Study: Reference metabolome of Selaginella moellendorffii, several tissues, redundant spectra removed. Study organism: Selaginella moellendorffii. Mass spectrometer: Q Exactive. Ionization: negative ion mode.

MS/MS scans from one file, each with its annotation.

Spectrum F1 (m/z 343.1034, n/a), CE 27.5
123.0086	100
139.0400	98 "C7H7O3-"
138.0321	67 "C7H6O3-•"
124.0164	52 "C6H4O3-•"
59.0137	8 "C2H3O2-"
121.0292	5 "C7H5O2-"
343.1025	4 "precursor"
ID: Likely formula C15H20O9 ([M-H]-, ion C15H19O9-). Class: Organooxygen compounds. Confidence 0.99.
Possible structures for C15H20O9 [M-H]- (probability): COc1cc(OC2OC(COC(C)=O)C(O)C(O)C2O)ccc1O (in silico), p=0.08; COc1cc(O)ccc1OC1OC(COC(C)=O)C(O)C(O)C1O (in silico), p=0.05; COc1cc(OC2OC(CO)C(O)C(O)C2OC(C)=O)ccc1O (in silico), p=0.03; not listed, p=0.84

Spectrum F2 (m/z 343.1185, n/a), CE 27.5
343.1190	100 "precursor"
269.0821	78 "C16H13O4- (C3H6O2 lost)"
283.0977	36 "C17H15O4- (C2H4O2 lost)"
255.0661	28 "C15H11O4- (C4H8O2 lost)"
121.0292	24 "C7H5O2-"
311.0921	19 "C18H15O5- (CH4O lost)"
328.0949	18 "C18H16O6-•"
116.9283	11
284.1065	9 "C17H16O4-•"
115.9209	9
171.1026	8
100.9334	8
281.0499	4
253.0536	4
181.1229	4
268.0727	4
59.0138	3 "C2H3O2-"
99.9255	3
241.0492	3
226.0636	3
325.1998	2
ID: Composition C19H19O6-; not identified further. Confidence 1.00.

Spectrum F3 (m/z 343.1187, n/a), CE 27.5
313.1082	100 "C18H17O5- (CH2O lost)"
325.1083	79 "C19H17O5- (H2O lost)"
239.0718	42 "C15H11O3- (C4H8O3 lost)"
254.0949	37 "C16H14O3-•"
265.0854	37
253.0874	34 "C16H13O3- (C3H6O3 lost)"
281.0826	28 "C17H13O4- (C2H6O2 lost)"
121.0294	28 "C7H5O2-"
266.0945	23 "C17H14O3-•"
343.1183	18 "precursor"
211.1345	15
229.1444	15
251.0716	14 "C16H11O3- (C3H8O3 lost)"
269.0826	8 "C16H13O4- (C3H6O2 lost)"
171.1029	8
59.0136	7 "C2H3O2-"
73.0293	7 "C3H5O2-"
95.0506	7 "C6H7O-"
123.0448	7 "C7H7O2-"
238.0640	5
132.0581	5
227.0721	4 "C14H11O3- (C5H8O3 lost)"
ID: Composition C19H19O6-; not identified further. Confidence 0.99.

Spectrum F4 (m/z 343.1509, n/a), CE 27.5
343.1505	100 "precursor"
181.0507	44 "C9H9O4- (C6H14N2O3 lost)"
127.0512	38 "C5H7N2O2-"
145.0617	27 "C5H9N2O3- (C10H14O4 lost)"
128.0354	18 "C5H6NO3-"
119.0500	15 "C8H7O-"
87.0086	14 "C3H3O3-"
139.0873	14 "C7H11N2O-"
135.0452	12 "C8H7O2-"
163.0399	11 "C9H7O3- (C6H16N2O4 lost)"
137.0609	10 "C8H9O2-"
107.0498	9 "C7H7O-"
325.1392	8
197.0821	7 "C10H13O4- (C5H10N2O3 lost)"
135.0812	6 "C9H11O-"
59.0137	5 "C2H3O2-"
198.1137	5 "C10H16NO3- (C5H7NO4 lost)"
72.0454	5 "C3H6NO-"
281.1498	5
85.0296	4 "C4H5O2-"
123.0088	2
157.0983	2 "C7H13N2O2- (C8H10O5 lost)"
ID: Likely formula C15H24N2O7 ([M-H]-, ion C15H23N2O7-). Class: Carboxylic acids and derivatives. Confidence 0.81.

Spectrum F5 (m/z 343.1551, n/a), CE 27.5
269.1548	100 "C18H21O2- (C2H2O3 lost)"
343.1549	47 "precursor"
299.1652	21 "C19H23O3- (CO2 lost)"
281.1548	21 "C19H21O2- (CH2O3 lost)"
255.1387	7 "C17H19O2- (C3H4O3 lost)"
135.0454	5 "C8H7O2-"
265.1236	5 "C18H17O2- (C2H6O3 lost)"
ID: Likely formula C20H24O5 ([M-H]-, ion C20H23O5-). Confidence 0.99.

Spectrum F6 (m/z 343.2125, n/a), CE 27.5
171.1025	100 "C9H15O3- (C9H16O3 lost)"
129.0922	48 "C7H13O2-"
143.1079	33 "C8H15O2-"
213.1135	29 "C11H17O4- (C7H14O2 lost)"
151.1126	29 "C10H15O- (C8H16O5 lost)"
325.2018	29 "C18H29O5- (H2O lost)"
185.1181	27 "C10H17O3- (C8H14O3 lost)"
201.1131	22 "C10H17O4- (C8H14O2 lost)"
343.2150	20 "precursor"
115.0762	18 "C6H11O2-"
209.1185	17 "C12H17O3- (C6H14O3 lost)"
227.1287	15 "C12H19O4- (C6H12O2 lost)"
307.1906	14
141.0923	11 "C8H13O2-"
59.0137	11 "C2H3O2-"
229.1433	5
167.1077	5 "C10H15O2- (C8H16O4 lost)"
155.1074	5 "C9H15O2- (C9H16O4 lost)"
297.2067	4 "C17H29O4- (CH2O2 lost)"
73.0292	4 "C3H5O2-"
157.1238	4
281.2116	4
ID: Composition C18H31O6-; not identified further. Class: Fatty Acyls. Confidence 1.00.

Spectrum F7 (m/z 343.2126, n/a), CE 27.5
343.2134	100 "precursor"
215.1284	76 "C11H19O4- (C7H12O2 lost)"
197.1186	73 "C11H17O3- (C7H14O3 lost)"
153.1281	53 "C10H17O- (C8H14O5 lost)"
145.0866	27 "C7H13O3- (C11H18O3 lost)"
125.0969	19 "C8H13O-"
325.2011	5
139.8502	5
335.2895	5
ID: Composition C18H31O6-; not identified further. Confidence 0.99.

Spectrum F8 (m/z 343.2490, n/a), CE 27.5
343.2491	100 "precursor"
171.1026	30 "C9H15O3- (C10H20O2 lost)"
225.1497	21 "C13H21O3- (C6H14O2 lost)"
193.1233	19
99.0814	7 "C6H11O-"
243.1581	6
211.1335	5 "C12H19O3- (C7H16O2 lost)"
121.1020	4 "C9H13-"
125.0967	2 "C8H13O-"
293.2125	2 "C18H29O3- (CH6O2 lost)"
59.0137	2 "C2H3O2-"
137.0973	1 "C9H13O-"
69.0344	1 "C4H5O-"
311.1645	1
139.1121	1
ID: Likely formula C19H36O5 ([M-H]-, ion C19H35O5-). Class: Fatty Acyls. Confidence 1.00.
Possible structures for C19H36O5 [M-H]- (probability): 9,13-dihydroxy-12-methoxyoctadec-10-enoic acid, CCCCCC(O)C(C=CC(O)CCCCCCCC(=O)O)OC, p=0.30; 9,13-dihydroxy-10-methoxyoctadec-11-enoic acid, CCCCCC(O)C=CC(OC)C(O)CCCCCCCC(=O)O, p=0.05; 12,13-dihydroxy-11-methoxy-9-octadecenoic acid, CCCCCC(O)C(O)C(C=CCCCCCCCC(=O)O)OC, p=0.04; not listed, p=0.61
